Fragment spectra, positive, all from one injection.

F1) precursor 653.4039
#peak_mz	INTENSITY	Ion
653.403	100	C37H58NaO8+ precursor
329.172	95	C18H26NaO4+
621.375	55	C36H54NaO7+
315.193	31	C18H28NaO3+
347.219	22	C19H32NaO4+
622.379	14
330.176	11
361.199	8	C19H30NaO5+
137.060	6	C8H9O2+
635.388	4
341.208	4
81.070	4
109.065	3
293.211	3
95.086	3
316.196	3
ID: Ion C37H58NaO8+, likely [M+Na]+ of C37H58O8; structure open. Confidence 0.97. Elutes at 407 s.

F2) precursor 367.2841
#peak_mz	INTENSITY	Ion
95.086	100	C7H11+
141.091	43	C8H13O2+
191.180	31
109.101	27	C8H13+
69.070	26	C5H9+
81.070	25	C6H9+
135.117	24	C10H15+
85.065	21	C5H9O+
55.055	21	C4H7+
97.101	19	C7H13+
121.101	18
209.190	18
83.086	17	C6H11+
123.080	15
67.054	13	C5H7+
123.117	12	C9H15+
107.086	12	C8H11+
149.133	12	C11H17+
93.070	11	C7H9+
331.263	10	C22H35O2+
111.117	10	C8H15+
139.075	10	C8H11O2+
ID: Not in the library, but it fragments like FA 18:2;O offset by +70.0419 = +C4H6O. Likely C22H38O4, observed as [M+H]+. The link is tentative. Elutes at 409 s.

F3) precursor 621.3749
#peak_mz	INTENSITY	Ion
621.375	100	C36H54NaO7+ precursor
315.193	34	C18H28NaO3+
329.172	17	C18H26NaO4+
316.196	3
137.060	3	C8H9O2+
293.211	2	C18H29O3+
309.207	2	C18H29O4+
330.175	2
331.189	2	C18H28NaO4+
81.068	1
313.178	1	C18H26NaO3+
109.063	1
95.084	1
165.128	1
291.196	1
ID: The ion is C36H54NaO7+. Another ion of the same compound would help confirm this. Confidence 0.93. Elutes at 414 s.

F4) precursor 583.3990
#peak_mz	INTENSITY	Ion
293.211	100	C18H29O3+
291.196	82	C18H27O3+
137.060	81	C8H9O2+
109.065	32	C7H9O+
165.127	24	C11H17O+
163.112	14	C11H15O+
275.201	13	C18H27O2+
81.070	11	C6H9+
294.215	9
93.070	9	C7H9+
292.199	8
273.185	8	C18H25O2+
95.049	8	C6H7O+
121.101	7
107.086	7	C8H11+
583.392	7
79.054	7	C6H7+
67.054	5	C5H7+
95.086	5	C7H11+
145.101	5	C11H13+
135.117	5	C10H15+
165.091	5	C10H13O2+
ID: The ion is C36H55O6+. Confidence 0.93. Elutes at 424 s.

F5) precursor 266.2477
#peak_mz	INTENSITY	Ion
95.086	100	C7H11+
81.070	79	C6H9+
266.248	69	C17H32NO+ precursor
231.211	68	C17H27+
249.221	65	C17H29O+
109.101	62	C8H13+
69.070	55	C5H9+
83.086	46	C6H11+
67.054	43	C5H7+
133.101	35
97.101	34	C7H13+
121.101	30
123.117	30	C9H15+
135.117	29	C10H15+
149.133	26	C11H17+
147.117	24
107.086	23	C8H11+
119.086	23	C9H11+
55.055	22	C4H7+
93.070	21	C7H9+
161.133	20
57.070	20	C4H9+
ID: The ion is C17H32NO+. Confidence 0.99. Elutes at 427 s.

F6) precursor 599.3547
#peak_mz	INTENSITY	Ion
599.355	100	C33H52NaO8+ precursor
293.211	14	C18H29O3+
137.060	14	C8H9O2+
307.190	10	C18H27O4+
109.065	7	C7H9O+
165.128	4	C11H17O+
81.070	3	C6H9+
307.227	3	C19H31O3+
275.201	2	C18H27O2+
95.086	2	C7H11+
289.180	2	C18H25O3+
581.383	2
119.086	2	C9H11+
161.096	2	C11H13O+
93.070	2	C7H9+
165.091	2	C10H13O2+
294.215	2
95.049	1	C6H7O+
429.301	1	C27H41O4+
67.054	1	C5H7+
83.086	1	C6H11+
79.054	1	C6H7+
ID: Ion C33H52NaO8+, likely [M+Na]+ of C33H52O8; structure open. Likely class: Benzene and substituted derivatives. Another ion of the same compound would help confirm this. Confidence 0.92. Elutes at 429 s.

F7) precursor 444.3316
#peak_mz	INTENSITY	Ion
279.232	100	C18H31O2+
150.055	75	C8H8NO2+
81.070	72	C6H9+
95.086	67	C7H11+
272.165	50
120.081	50
426.262	48
67.054	42	C5H7+
69.070	41	C5H9+
408.253	38
109.101	35	C8H13+
132.045	33
166.086	26	C9H12NO2+
123.117	24	C9H15+
71.086	24	C5H11+
83.086	23	C6H11+
137.133	19	C10H17+
99.080	19	C6H11O+
390.243	19
121.101	18
107.086	17	C8H11+
93.070	17	C7H9+
ID: The ion is C24H46NO6+. Confidence 0.95. Elutes at 431 s.

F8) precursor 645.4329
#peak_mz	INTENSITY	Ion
645.433	100	C36H62NaO8+ precursor
333.203	54	C18H30NaO4+
315.193	22	C18H28NaO3+
335.219	16	C18H32NaO4+
331.188	7	C18H28NaO4+
351.214	7	C18H32NaO5+
627.422	7	C36H60NaO7+
334.207	7
316.196	3
349.198	3	C18H30NaO5+
137.060	2	C8H9O2+
332.191	2
317.209	2	C18H30NaO3+
367.209	2	C18H32NaO6+
626.409	2
81.070	2
293.211	2
95.086	2
ID: Ion C36H62NaO8+, likely [M+Na]+ of C36H62O8; structure open. Confidence 0.94. Elutes at 432 s.

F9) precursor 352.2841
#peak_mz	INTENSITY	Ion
90.055	100	C3H8NO2+
95.086	18	C7H11+
81.070	17	C6H9+
261.221	14	C18H29O+
67.054	12	C5H7+
72.044	11	C3H6NO+
109.101	10	C8H13+
334.274	10	C21H36NO2+
352.286	8	C21H38NO3+ precursor
121.101	7
93.070	7	C7H9+
135.117	6	C10H15+
107.086	6	C8H11+
123.117	5	C9H15+
149.133	5	C11H17+
243.211	5	C18H27+
292.264	5	C19H34NO+
69.070	4	C5H9+
133.101	4
83.086	4	C6H11+
163.148	4	C12H19+
161.133	4
ID: Ion C21H38NO3+, likely [M+H]+ of C21H37NO3; structure open. Confidence 0.96. Elutes at 433 s.

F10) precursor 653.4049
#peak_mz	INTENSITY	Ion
653.403	100	C37H58NaO8+ precursor
329.173	17	C18H26NaO4+
315.193	14	C18H28NaO3+
621.376	11	C36H54NaO7+
361.199	8	C19H30NaO5+
137.060	6	C8H9O2+
635.393	5	C37H56NaO7+
347.220	4	C19H32NaO4+
293.212	4	C18H29O3+
109.065	3	C7H9O+
81.070	3	C6H9+
95.086	3	C7H11+
109.101	3	C8H13+
622.379	3
343.189	2	C19H28NaO4+
107.086	2	C8H11+
145.101	2	C11H13+
330.176	2
119.086	2	C9H11+
307.227	2	C19H31O3+
67.054	2	C5H7+
291.195	2	C18H27O3+
ID: Ion C37H58NaO8+, likely [M+Na]+ of C37H58O8; structure open. Confidence 0.98. Elutes at 433 s.

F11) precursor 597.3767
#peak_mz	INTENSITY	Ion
597.376	100	C34H54NaO7+ precursor
535.376	18	C33H52NaO4+
553.387	4	C33H54NaO5+
333.204	3	C18H30NaO4+
536.380	3
137.060	3	C8H9O2+
579.366	2	C34H52NaO6+
315.194	2	C18H28NaO3+
109.065	1	C7H9O+
81.070	1	C6H9+
59.049	1	C3H7O+
291.196	1	C18H27O3+
95.086	1	C7H11+
554.392	1
67.054	1
93.070	1
459.309	1
107.086	1
ID: Ion C34H54NaO7+, likely [M+Na]+ of C34H54O7; structure open. Confidence 0.99. Elutes at 438 s.

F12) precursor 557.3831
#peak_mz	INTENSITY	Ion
137.060	100	C8H9O2+
109.065	50	C7H9O+
293.211	45	C18H29O3+
109.101	45	C8H13+
203.180	42	C15H23+
229.159	38	C16H21O+
165.127	37	C11H17O+
275.201	36	C18H27O2+
173.096	31	C12H13O+
81.070	28	C6H9+
247.169	26	C16H23O2+
95.086	26	C7H11+
557.383	25	C34H53O6+ precursor
187.148	25	C14H19+
147.117	24	C11H15+
145.101	23	C11H13+
119.086	20	C9H11+
200.165	20
539.374	19	C34H51O5+
107.086	16	C8H11+
121.101	16
159.117	16	C12H15+
ID: Best ion formula, uncertain: C34H53O6+. Confidence 0.80. Elutes at 439 s.

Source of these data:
Organism: Alternaria
Instrument: Q Exactive
Study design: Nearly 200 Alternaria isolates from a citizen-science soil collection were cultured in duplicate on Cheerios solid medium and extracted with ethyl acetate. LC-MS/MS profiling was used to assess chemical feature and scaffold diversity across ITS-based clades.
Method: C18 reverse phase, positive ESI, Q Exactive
Material: fungal culture extract
Time: 3 weeks
Extract: ethyl acetate
Title: Chemical and Genetic Fungal Diversity
Tags: LCMS, ALTERNARIA
